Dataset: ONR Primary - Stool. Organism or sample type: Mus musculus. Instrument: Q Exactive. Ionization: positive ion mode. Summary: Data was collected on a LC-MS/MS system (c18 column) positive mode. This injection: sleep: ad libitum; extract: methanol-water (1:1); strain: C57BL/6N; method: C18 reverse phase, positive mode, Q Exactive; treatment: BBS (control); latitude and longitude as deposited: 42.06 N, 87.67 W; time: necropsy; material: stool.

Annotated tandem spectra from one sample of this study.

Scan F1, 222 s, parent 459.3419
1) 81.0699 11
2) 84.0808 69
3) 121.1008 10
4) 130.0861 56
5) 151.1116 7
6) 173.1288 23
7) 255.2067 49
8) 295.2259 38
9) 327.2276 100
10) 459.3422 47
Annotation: C24H47N2O6+; most likely C24H46N2O6 as [M+H]+. No structure assigned. Likely class: Carboxylic acids and derivatives.

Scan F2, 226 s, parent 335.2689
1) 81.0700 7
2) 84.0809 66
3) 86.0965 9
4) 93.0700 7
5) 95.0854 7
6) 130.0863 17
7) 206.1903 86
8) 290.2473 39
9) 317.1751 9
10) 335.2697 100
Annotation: Ion formula C20H35N2O2+; adduct and structure open. Likely class: Carboxylic acids and derivatives.

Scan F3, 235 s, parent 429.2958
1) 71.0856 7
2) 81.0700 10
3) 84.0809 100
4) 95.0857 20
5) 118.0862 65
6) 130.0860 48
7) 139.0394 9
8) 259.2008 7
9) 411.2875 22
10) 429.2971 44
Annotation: Best formula C22H40N2O6 as [M+H]+; not identified further.

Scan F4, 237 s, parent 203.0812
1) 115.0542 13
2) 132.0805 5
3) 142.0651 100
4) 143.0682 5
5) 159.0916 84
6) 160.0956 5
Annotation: Fragments: 159.0916 C10H11N2+, 142.0651 C10H8N+. Ion formula C11H11N2O2+; adduct and structure open.

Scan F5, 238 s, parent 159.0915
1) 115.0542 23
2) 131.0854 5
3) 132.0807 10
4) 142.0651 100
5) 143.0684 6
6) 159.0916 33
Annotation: Fragment formulas: 142.0651 C10H8N+, 115.0542 C9H7+. Ion formula C10H11N2+; adduct and structure open.

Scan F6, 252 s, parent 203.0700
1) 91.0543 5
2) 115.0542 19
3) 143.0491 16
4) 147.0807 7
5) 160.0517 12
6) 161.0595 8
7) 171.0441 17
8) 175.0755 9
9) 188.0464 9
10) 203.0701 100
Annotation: Ion formula C12H11O3+; adduct and structure open.

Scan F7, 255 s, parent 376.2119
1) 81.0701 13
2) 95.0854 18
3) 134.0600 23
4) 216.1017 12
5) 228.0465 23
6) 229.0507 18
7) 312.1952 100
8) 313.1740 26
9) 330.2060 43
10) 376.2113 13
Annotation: Best ion formula, uncertain: C21H30NO5+.

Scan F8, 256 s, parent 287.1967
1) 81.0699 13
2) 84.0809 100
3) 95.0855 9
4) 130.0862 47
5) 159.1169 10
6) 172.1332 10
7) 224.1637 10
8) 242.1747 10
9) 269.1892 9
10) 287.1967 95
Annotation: Fragment formulas: 130.0862 C6H12NO2+, 84.0809 C5H10N+. C14H27N2O4+; most likely C14H26N2O4 as [M+H]+. No structure assigned. Likely class: Carboxylic acids and derivatives.

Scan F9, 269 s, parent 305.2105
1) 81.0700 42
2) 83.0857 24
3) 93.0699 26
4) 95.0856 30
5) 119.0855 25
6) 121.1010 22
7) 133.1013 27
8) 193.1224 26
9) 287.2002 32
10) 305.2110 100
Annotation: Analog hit: FA 18:4;O | [M+H-H2O]+ | delta +30.0106 | +CH2O. That gives C19H29O3+. The scaffold is a hypothesis.

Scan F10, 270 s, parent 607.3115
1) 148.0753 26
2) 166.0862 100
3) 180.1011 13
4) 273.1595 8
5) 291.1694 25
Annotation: Fragment formulas: 291.1694 C16H23N2O3+, 273.1595 C16H21N2O2+, 180.1011 C10H14NO2+, 166.0862 C9H12NO2+, 148.0753 C9H10NO+. Ion formula C33H43N4O7+; adduct and structure open. Likely class: Tetrapyrroles and derivatives.

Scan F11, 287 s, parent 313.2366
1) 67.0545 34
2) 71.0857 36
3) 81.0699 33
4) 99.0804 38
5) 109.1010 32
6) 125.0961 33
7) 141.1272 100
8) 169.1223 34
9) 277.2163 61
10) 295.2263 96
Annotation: Fragments: 295.2263 C18H31O3+, 277.2163 C18H29O2+, 141.1272 C9H17O+, 99.0804 C6H11O+, 71.0857 C5H11+, 67.0545 C5H7+. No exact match. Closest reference: 8-hydroxy-8-(3-octyloxiran-2-yl)octanoic acid, CCCCCCCCC1OC1C(O)CCCCCCC(=O)O ([M+H-H2O]+ 297.2424), shifted by +15.9949 (+O). That gives C18H33O4+. Treat the relationship as a lead only.

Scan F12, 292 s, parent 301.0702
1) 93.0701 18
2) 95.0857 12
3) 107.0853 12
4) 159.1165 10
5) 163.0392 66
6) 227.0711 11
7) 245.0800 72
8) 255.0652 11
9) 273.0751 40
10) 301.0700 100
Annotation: Ion formula C16H13O6+; adduct and structure open.
